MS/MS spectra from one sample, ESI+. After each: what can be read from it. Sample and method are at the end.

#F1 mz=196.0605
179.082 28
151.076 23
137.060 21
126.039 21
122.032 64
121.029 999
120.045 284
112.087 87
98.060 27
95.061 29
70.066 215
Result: C9H10NO4+; most likely C9H9NO4 as [M+H]+. No structure assigned. Estimated probability 1.00. Observed at 48 s.
Peak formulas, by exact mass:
  m/z 120.045 C7H6NO+ loss of C2H4O3
  m/z 121.029 C7H5O2+ loss of C2H5NO2

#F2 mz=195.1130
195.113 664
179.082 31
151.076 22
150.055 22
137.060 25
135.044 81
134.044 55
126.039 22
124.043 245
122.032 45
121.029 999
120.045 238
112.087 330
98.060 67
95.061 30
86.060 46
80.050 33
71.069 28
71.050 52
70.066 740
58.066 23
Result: Ion formula C10H15N2O2+; adduct and structure open. Estimated probability 0.97. Observed at 49 s.
Peak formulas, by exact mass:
  m/z 70.066 C4H8N+
  m/z 71.050 C4H7O+
  m/z 86.060 C4H8NO+
  m/z 98.060 C5H8NO+ loss of C5H7NO
  m/z 120.045 C7H6NO+ loss of C3H9NO
  m/z 121.029 C7H5O2+ loss of C3H10N2
  m/z 135.044 C8H7O2+ loss of C2H8N2
  m/z 195.113 precursor

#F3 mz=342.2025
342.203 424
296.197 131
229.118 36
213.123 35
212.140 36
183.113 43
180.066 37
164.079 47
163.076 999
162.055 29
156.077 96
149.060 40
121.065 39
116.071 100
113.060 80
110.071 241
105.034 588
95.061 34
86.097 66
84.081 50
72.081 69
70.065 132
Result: Ion formula C16H28N3O5+; adduct and structure open. Estimated probability 1.00. Observed at 50 s.
Peak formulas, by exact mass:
  m/z 70.065 C4H8N+
  m/z 72.081 C4H10N+
  m/z 84.081 C5H10N+
  m/z 86.097 C5H12N+
  m/z 105.034 C7H5O+
  m/z 110.071 C5H8N3+
  m/z 113.060 C6H9O2+
  m/z 116.071 C5H10NO2+
  m/z 149.060 C9H9O2+
  m/z 156.077 C6H10N3O2+
  m/z 163.076 C10H11O2+
  m/z 183.113 C9H15N2O2+
  m/z 296.197 C15H26N3O3+ loss of CH2O2
  m/z 342.203 precursor

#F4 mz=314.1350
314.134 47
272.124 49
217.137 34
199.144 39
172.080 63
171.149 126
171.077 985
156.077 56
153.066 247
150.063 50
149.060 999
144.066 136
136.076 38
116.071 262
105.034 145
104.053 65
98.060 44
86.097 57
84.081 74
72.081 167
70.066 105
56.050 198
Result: Best formula C13H19N3O6 as [M+H]+; not identified further. Observed at 55 s.
Peak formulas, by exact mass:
  m/z 56.050 C3H6N+
  m/z 70.066 C4H8N+
  m/z 72.081 C4H10N+
  m/z 84.081 C5H10N+
  m/z 86.097 C5H12N+
  m/z 98.060 C5H8NO+
  m/z 105.034 C7H5O+
  m/z 116.071 C5H10NO2+
  m/z 144.066 C6H10NO3+
  m/z 149.060 C9H9O2+
  m/z 153.066 C7H9N2O2+
  m/z 156.077 C6H10N3O2+
  m/z 171.077 C7H11N2O3+
  m/z 272.124 C11H18N3O5+ loss of C2H2O
  m/z 314.134 precursor

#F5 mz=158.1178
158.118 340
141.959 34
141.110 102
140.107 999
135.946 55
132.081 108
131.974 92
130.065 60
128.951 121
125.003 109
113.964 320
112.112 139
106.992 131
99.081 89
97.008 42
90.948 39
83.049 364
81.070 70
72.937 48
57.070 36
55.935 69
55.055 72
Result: Ion formula C8H16NO2+; adduct and structure open. Estimated probability 1.00. Observed at 59 s.
Peak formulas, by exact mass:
  m/z 55.055 C4H7+
  m/z 81.070 C6H9+ loss of C2H7NO2
  m/z 83.049 C5H7O+ loss of C3H9NO
  m/z 99.081 C6H11O+ loss of C2H5NO
  m/z 112.112 C7H14N+ loss of CH2O2
  m/z 140.107 C8H14NO+ loss of H2O
  m/z 158.118 precursor

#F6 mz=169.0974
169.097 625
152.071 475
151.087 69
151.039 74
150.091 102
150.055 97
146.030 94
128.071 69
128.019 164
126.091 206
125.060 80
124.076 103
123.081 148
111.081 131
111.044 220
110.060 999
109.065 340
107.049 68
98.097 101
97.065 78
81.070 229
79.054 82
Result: Ion formula C8H13N2O2+; adduct and structure open. Estimated probability 0.98. Observed at 60 s.
Peak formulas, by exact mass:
  m/z 79.054 C6H7+ loss of C2H6N2O2
  m/z 81.070 C6H9+ loss of C2H4N2O2
  m/z 97.065 C6H9O+ loss of C2H4N2O
  m/z 98.097 C6H12N+ loss of C2HNO2
  m/z 107.049 C7H7O+ loss of CH6N2O
  m/z 109.065 C7H9O+ loss of CH4N2O
  m/z 110.060 C6H8NO+ loss of C2H5NO
  m/z 111.044 C6H7O2+ loss of C2H6N2
  m/z 111.081 C7H11O+ loss of CH2N2O
  m/z 124.076 C7H10NO+ loss of CH3NO
  m/z 125.060 C7H9O2+ loss of CH4N2
  m/z 126.091 C7H12NO+ loss of HNCO
  m/z 128.071 C6H10NO2+ loss of C2H3N
  m/z 151.087 C8H11N2O+ loss of H2O
  m/z 152.071 C8H10NO2+ loss of NH3
  m/z 169.097 precursor

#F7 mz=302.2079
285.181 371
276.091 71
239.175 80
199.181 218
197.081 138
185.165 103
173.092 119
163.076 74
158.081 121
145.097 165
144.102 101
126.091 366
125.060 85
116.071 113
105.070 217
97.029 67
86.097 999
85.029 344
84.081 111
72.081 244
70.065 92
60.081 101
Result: Best ion formula, uncertain: C14H28N3O4+. Estimated probability 0.88. Observed at 60 s.
Possible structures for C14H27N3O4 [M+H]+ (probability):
  12% Leu-Val-Ala, CC(C)CC(N)C(=O)NC(C(=O)NC(C)C(=O)O)C(C)C
  8% Leu-Gly-Ile, CCC(C)C(NC(=O)CNC(=O)C(N)CC(C)C)C(=O)O
  6% Leu-Ile-Gly, CCC(C)C(NC(=O)C(N)CC(C)C)C(=O)NCC(=O)O
  4% Ile-Gly-Ile, CCC(C)C(N)C(=O)NCC(=O)NC(C(=O)O)C(C)CC
  70% something else
Peak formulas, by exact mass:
  m/z 60.081 C3H10N+
  m/z 70.065 C4H8N+
  m/z 72.081 C4H10N+
  m/z 84.081 C5H10N+
  m/z 85.029 C4H5O2+
  m/z 86.097 C5H12N+
  m/z 97.029 C5H5O2+
  m/z 105.070 C8H9+
  m/z 116.071 C5H10NO2+
  m/z 125.060 C7H9O2+
  m/z 126.091 C7H12NO+
  m/z 144.102 C7H14NO2+
  m/z 145.097 C6H13N2O2+
  m/z 158.081 C7H12NO3+
  m/z 163.076 C10H11O2+
  m/z 173.092 C7H13N2O3+
  m/z 185.165 C10H21N2O+
  m/z 199.181 C11H23N2O+
  m/z 239.175 C13H23N2O2+ loss of CH5NO2
  m/z 285.181 C14H25N2O4+ loss of NH3

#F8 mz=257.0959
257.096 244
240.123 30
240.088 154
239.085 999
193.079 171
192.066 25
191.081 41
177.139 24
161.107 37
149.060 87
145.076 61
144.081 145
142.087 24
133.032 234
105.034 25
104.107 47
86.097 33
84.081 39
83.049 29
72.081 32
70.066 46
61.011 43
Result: Ion formula C11H17N2O3S+; adduct and structure open. Estimated probability 0.97. Observed at 61 s.
Peak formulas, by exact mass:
  m/z 61.011 C2H5S+
  m/z 70.066 C4H8N+
  m/z 104.107 C5H14NO+
  m/z 133.032 C5H9O2S+
  m/z 144.081 C10H10N+
  m/z 145.076 C9H9N2+
  m/z 149.060 C9H9O2+
  m/z 191.081 C10H11N2O2+ loss of CH6OS
  m/z 193.079 C10H13N2S+ loss of CH2O2 + H2O
  m/z 239.085 C11H15N2O2S+ loss of H2O
  m/z 257.096 precursor

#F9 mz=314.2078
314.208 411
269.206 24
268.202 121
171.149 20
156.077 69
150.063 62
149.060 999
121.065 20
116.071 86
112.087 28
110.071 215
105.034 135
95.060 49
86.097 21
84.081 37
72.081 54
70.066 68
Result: C15H28N3O4+; most likely C15H27N3O4 as [M+H]+. No structure assigned. Estimated probability 0.97. Observed at 64 s.
Possible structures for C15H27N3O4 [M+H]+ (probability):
  28% Val-Val-Pro, CC(C)C(N)C(=O)NC(C(=O)N1CCCC1C(=O)O)C(C)C
  72% something else
Peak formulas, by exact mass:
  m/z 70.066 C4H8N+
  m/z 72.081 C4H10N+
  m/z 95.060 C5H7N2+
  m/z 105.034 C7H5O+
  m/z 110.071 C5H8N3+
  m/z 116.071 C5H10NO2+
  m/z 149.060 C9H9O2+
  m/z 156.077 C6H10N3O2+
  m/z 268.202 C14H26N3O2+ loss of CH2O2
  m/z 314.208 precursor

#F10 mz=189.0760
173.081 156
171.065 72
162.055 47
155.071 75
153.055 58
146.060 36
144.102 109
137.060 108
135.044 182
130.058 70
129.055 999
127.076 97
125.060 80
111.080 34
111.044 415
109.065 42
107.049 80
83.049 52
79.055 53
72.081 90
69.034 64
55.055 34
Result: Ion formula C8H13O5+; adduct and structure open. Estimated probability 0.98. Observed at 69 s.
Peak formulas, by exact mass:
  m/z 69.034 C4H5O+
  m/z 79.055 C6H7+
  m/z 83.049 C5H7O+
  m/z 107.049 C7H7O+ loss of CH6O4
  m/z 109.065 C7H9O+ loss of CH4O4
  m/z 111.044 C6H7O2+ loss of C2H6O3
  m/z 125.060 C7H9O2+ loss of CH2O2 + H2O
  m/z 127.076 C7H11O2+ loss of CH2O3
  m/z 129.055 C6H9O3+ loss of C2H4O2
  m/z 135.044 C8H7O2+ loss of 3 H2O
  m/z 153.055 C8H9O3+ loss of 2 H2O
  m/z 171.065 C8H11O4+ loss of H2O

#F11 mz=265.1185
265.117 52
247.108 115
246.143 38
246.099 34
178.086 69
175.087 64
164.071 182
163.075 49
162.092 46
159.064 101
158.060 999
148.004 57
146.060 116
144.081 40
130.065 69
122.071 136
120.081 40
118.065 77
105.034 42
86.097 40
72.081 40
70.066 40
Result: Ion formula C13H17N2O4+; adduct and structure open. Estimated probability 0.98. Observed at 70 s.
Peak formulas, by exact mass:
  m/z 70.066 C4H8N+
  m/z 72.081 C4H10N+
  m/z 105.034 C7H5O+
  m/z 118.065 C8H8N+
  m/z 120.081 C8H10N+
  m/z 130.065 C9H8N+
  m/z 144.081 C10H10N+
  m/z 146.060 C9H8NO+
  m/z 158.060 C10H8NO+
  m/z 162.092 C10H12NO+
  m/z 163.075 C10H11O2+
  m/z 164.071 C9H10NO2+
  m/z 175.087 C10H11N2O+ loss of C3H6O3
  m/z 178.086 C10H12NO2+ loss of C3H5NO2
  m/z 247.108 C13H15N2O3+ loss of H2O
  m/z 265.117 precursor

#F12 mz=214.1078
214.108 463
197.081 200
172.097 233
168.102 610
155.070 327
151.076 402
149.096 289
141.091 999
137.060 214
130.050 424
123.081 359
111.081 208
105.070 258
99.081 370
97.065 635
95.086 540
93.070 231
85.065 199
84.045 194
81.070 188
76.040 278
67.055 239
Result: C10H16NO4+; most likely C10H15NO4 as [M+H]+. No structure assigned. Estimated probability 0.82. Observed at 81 s.
Peak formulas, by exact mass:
  m/z 67.055 C5H7+
  m/z 76.040 C2H6NO2+
  m/z 81.070 C6H9+
  m/z 84.045 C4H6NO+
  m/z 85.065 C5H9O+
  m/z 93.070 C7H9+
  m/z 95.086 C7H11+
  m/z 97.065 C6H9O+
  m/z 99.081 C6H11O+
  m/z 105.070 C8H9+
  m/z 111.081 C7H11O+
  m/z 123.081 C8H11O+ loss of C2H5NO3
  m/z 130.050 C5H8NO3+ loss of C5H8O
  m/z 137.060 C8H9O2+ loss of C2H7NO2
  m/z 141.091 C8H13O2+ loss of C2H3NO2
  m/z 151.076 C9H11O2+ loss of CH5NO2
  m/z 155.070 C8H11O3+ loss of C2H5NO
  m/z 168.102 C9H14NO2+ loss of CH2O2
  m/z 172.097 C8H14NO3+ loss of C2H2O
  m/z 197.081 C10H13O4+ loss of NH3
  m/z 214.108 precursor

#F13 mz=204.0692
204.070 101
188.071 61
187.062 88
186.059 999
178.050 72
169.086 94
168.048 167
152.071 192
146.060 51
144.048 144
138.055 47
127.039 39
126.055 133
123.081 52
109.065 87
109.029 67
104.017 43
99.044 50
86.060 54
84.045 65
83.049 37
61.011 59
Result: Ion formula C8H14NO3S+; adduct and structure open. Estimated probability 0.96. Observed at 83 s.
Peak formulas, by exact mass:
  m/z 61.011 C2H5S+
  m/z 84.045 C4H6NO+
  m/z 86.060 C4H8NO+
  m/z 99.044 C5H7O2+
  m/z 104.017 C3H6NOS+
  m/z 109.029 C6H5O2+ loss of C2H9NOS
  m/z 109.065 C7H9O+ loss of CH5NO2S
  m/z 123.081 C8H11O+ loss of H3NO2S
  m/z 126.055 C6H8NO2+ loss of C2H6OS
  m/z 138.055 C7H8NO2+ loss of CH6OS
  m/z 144.048 C6H10NOS+ loss of C2H4O2
  m/z 152.071 C8H10NO2+ loss of H4OS
  m/z 168.048 C8H10NOS+ loss of 2 H2O
  m/z 186.059 C8H12NO2S+ loss of H2O
  m/z 204.070 precursor

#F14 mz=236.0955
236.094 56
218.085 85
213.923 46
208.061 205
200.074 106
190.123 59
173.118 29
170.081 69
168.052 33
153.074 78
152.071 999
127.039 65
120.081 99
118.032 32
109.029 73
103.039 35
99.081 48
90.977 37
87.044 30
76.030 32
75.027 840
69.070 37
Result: Ion formula C9H18NO4S+; adduct and structure open. Estimated probability 0.97. Observed at 89 s.
Peak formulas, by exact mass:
  m/z 75.027 C3H7S+
  m/z 99.081 C6H11O+
  m/z 109.029 C6H5O2+
  m/z 120.081 C8H10N+
  m/z 127.039 C6H7O3+
  m/z 152.071 C8H10NO2+ loss of CH8O2S
  m/z 170.081 C8H12NO3+ loss of CH6OS
  m/z 200.074 C9H14NO2S+ loss of 2 H2O
  m/z 218.085 C9H16NO3S+ loss of H2O
  m/z 236.094 precursor

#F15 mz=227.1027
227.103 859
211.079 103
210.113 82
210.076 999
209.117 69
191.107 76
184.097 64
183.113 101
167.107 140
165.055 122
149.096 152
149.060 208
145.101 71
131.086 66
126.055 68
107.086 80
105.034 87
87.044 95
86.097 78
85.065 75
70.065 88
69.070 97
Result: C10H15N2O4+; most likely C10H14N2O4 as [M+H]+. No structure assigned. Estimated probability 0.75. Observed at 92 s.
Possible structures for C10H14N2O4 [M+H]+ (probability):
  27% Porphobilinogen, NCc1[nH]cc(CCC(=O)O)c1CC(=O)O
  73% something else
Peak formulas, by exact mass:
  m/z 69.070 C5H9+
  m/z 70.065 C4H8N+
  m/z 85.065 C5H9O+
  m/z 86.097 C5H12N+
  m/z 87.044 C4H7O2+
  m/z 105.034 C7H5O+
  m/z 107.086 C8H11+
  m/z 126.055 C6H8NO2+
  m/z 149.060 C9H9O2+ loss of CH6N2O2
  m/z 165.055 C9H9O3+ loss of CH6N2O
  m/z 183.113 C9H15N2O2+ loss of CO2
  m/z 184.097 C9H14NO3+ loss of HNCO
  m/z 210.076 C10H12NO4+ loss of NH3
  m/z 227.103 precursor

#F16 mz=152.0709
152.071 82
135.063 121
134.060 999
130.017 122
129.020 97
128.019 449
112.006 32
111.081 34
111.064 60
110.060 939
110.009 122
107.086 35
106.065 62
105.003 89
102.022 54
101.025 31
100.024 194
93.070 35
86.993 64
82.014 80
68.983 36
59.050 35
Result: C8H10NO2+; most likely C8H9NO2 as [M+H]+. No structure assigned. Estimated probability 0.97. Observed at 97 s.
Possible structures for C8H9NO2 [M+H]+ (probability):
  15% Acetaminophen, CC(=O)Nc1ccc(O)cc1
  7% 2-Acetamidophenol, CC(=O)Nc1ccccc1O
  6% 1-(2-amino-3-hydroxyphenyl)ethanone, CC(=O)c1cccc(O)c1N
  4% 1-(2-Amino-5-hydroxyphenyl)ethanone, CC(=O)c1cc(O)ccc1N
  4% 1-(5-amino-2-hydroxyphenyl)ethanone, CC(=O)c1cc(N)ccc1O
  64% something else
Peak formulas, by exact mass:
  m/z 106.065 C7H8N+ loss of CH2O2
  m/z 110.060 C6H8NO+ loss of C2H2O
  m/z 134.060 C8H8NO+ loss of H2O
  m/z 152.071 precursor

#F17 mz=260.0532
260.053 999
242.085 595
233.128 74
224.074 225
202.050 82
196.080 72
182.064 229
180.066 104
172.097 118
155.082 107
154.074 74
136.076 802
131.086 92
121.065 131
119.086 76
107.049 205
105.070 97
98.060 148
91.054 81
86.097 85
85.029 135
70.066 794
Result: C11H11NNaO5+; most likely C11H11NO5 as [M+Na]+. No structure assigned. Another ion of the same compound would help confirm this. Estimated probability 0.91. Observed at 97 s.
Peak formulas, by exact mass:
  m/z 70.066 C4H8N+
  m/z 85.029 C4H5O2+
  m/z 91.054 C7H7+
  m/z 98.060 C5H8NO+
  m/z 105.070 C8H9+
  m/z 107.049 C7H7O+
  m/z 119.086 C9H11+
  m/z 121.065 C8H9O+
  m/z 136.076 C8H10NO+
  m/z 180.066 C9H10NO3+ loss of C2HNaO2
  m/z 202.050 C11H8NO3+ loss of H3NaO2
  m/z 260.053 precursor

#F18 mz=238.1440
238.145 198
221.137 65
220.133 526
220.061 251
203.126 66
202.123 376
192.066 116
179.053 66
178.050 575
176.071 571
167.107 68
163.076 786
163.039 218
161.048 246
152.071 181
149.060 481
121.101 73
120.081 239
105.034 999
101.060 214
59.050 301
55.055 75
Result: C13H20NO3+; most likely C13H19NO3 as [M+H]+. No structure assigned. Estimated probability 0.92. Observed at 98 s.
Possible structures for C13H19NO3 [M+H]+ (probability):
  28% 5-[(2-hydroxy-2-phenylethyl)amino]pentanoic acid, O=C(O)CCCCNCC(O)c1ccccc1
  72% something else
Peak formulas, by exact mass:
  m/z 55.055 C4H7+
  m/z 59.050 C3H7O+
  m/z 101.060 C5H9O2+
  m/z 105.034 C7H5O+
  m/z 120.081 C8H10N+
  m/z 149.060 C9H9O2+ loss of C4H11NO
  m/z 152.071 C8H10NO2+ loss of C5H10O
  m/z 163.076 C10H11O2+ loss of C3H9NO
  m/z 167.107 C10H15O2+ loss of C3H5NO
  m/z 176.071 C10H10NO2+ loss of C3H10O
  m/z 202.123 C13H16NO+ loss of 2 H2O
  m/z 220.133 C13H18NO2+ loss of H2O
  m/z 238.145 precursor

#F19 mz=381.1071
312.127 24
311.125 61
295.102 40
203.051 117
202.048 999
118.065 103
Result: Ion formula C18H18N2NaO6+; adduct and structure open. Class: Benzene and substituted derivatives. Estimated probability 0.96. Observed at 104 s.
Peak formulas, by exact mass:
  m/z 118.065 C8H8N+
  m/z 202.048 C9H9NNaO3+

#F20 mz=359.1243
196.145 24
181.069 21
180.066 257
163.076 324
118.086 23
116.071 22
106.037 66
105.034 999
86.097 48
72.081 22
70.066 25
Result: Ion formula C18H19N2O6+; adduct and structure open. Class: Benzene and substituted derivatives. Estimated probability 1.00. Observed at 105 s.
Possible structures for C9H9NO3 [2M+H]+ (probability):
  30% Hippuric acid, O=C(O)CNC(=O)c1ccccc1
  70% something else
Peak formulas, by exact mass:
  m/z 86.097 C5H12N+
  m/z 105.034 C7H5O+
  m/z 163.076 C10H11O2+
  m/z 180.066 C9H10NO3+

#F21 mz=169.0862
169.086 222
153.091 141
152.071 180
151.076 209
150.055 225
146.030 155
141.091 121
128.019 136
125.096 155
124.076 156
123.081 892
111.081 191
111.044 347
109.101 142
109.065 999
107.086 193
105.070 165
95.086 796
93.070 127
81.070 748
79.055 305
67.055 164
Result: Unknown. Observed at 106 s.

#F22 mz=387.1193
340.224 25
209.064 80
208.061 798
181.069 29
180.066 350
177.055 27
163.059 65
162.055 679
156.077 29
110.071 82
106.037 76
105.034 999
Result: Not annotated. Observed at 106 s.

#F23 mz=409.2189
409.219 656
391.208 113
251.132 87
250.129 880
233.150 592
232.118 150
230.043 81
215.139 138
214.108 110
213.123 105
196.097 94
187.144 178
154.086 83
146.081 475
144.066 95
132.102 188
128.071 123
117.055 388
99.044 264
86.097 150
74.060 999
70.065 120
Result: C17H33N2O9+; most likely C17H32N2O9 as [M+H]+. No structure assigned. Estimated probability 0.84. Observed at 109 s.
Peak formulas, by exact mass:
  m/z 70.065 C4H8N+
  m/z 74.060 C3H8NO+
  m/z 86.097 C5H12N+
  m/z 99.044 C5H7O2+
  m/z 117.055 C5H9O3+
  m/z 128.071 C6H10NO2+
  m/z 132.102 C6H14NO2+
  m/z 144.066 C6H10NO3+
  m/z 146.081 C6H12NO3+
  m/z 154.086 C8H12NO2+
  m/z 187.144 C9H19N2O2+
  m/z 196.097 C10H14NO3+
  m/z 213.123 C10H17N2O3+
  m/z 214.108 C10H16NO4+
  m/z 215.139 C10H19N2O3+
  m/z 232.118 C10H18NO5+
  m/z 233.150 C10H21N2O4+
  m/z 250.129 C10H20NO6+
  m/z 391.208 C17H31N2O8+ loss of H2O
  m/z 409.219 precursor

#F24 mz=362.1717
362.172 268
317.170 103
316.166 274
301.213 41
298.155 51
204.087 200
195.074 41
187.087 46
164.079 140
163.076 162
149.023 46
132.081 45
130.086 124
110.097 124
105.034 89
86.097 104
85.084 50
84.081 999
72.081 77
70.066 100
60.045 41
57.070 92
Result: Best formula C18H23N3O5 as [M+H]+; not identified further. Observed at 110 s.
Peak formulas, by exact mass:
  m/z 57.070 C4H9+
  m/z 60.045 C2H6NO+
  m/z 70.066 C4H8N+
  m/z 72.081 C4H10N+
  m/z 84.081 C5H10N+
  m/z 86.097 C5H12N+
  m/z 105.034 C7H5O+
  m/z 110.097 C7H12N+
  m/z 130.086 C6H12NO2+
  m/z 132.081 C9H10N+
  m/z 149.023 C8H5O3+
  m/z 163.076 C10H11O2+
  m/z 187.087 C11H11N2O+
  m/z 204.087 C8H14NO5+
  m/z 298.155 C17H20N3O2+ loss of CH2O2 + H2O
  m/z 316.166 C17H22N3O3+ loss of CH2O2
  m/z 362.172 precursor

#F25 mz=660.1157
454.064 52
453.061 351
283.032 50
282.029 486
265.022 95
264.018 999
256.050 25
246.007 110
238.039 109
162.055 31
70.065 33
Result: Unassigned. Observed at 112 s.

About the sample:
Species: Mus musculus
MS platform: Q Exactive
Preparation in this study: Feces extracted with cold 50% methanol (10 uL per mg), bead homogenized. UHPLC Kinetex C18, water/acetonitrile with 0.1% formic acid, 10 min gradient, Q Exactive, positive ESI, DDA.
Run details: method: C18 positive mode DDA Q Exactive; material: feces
Project: Maternal Infant Mouse Antibiotics
Repository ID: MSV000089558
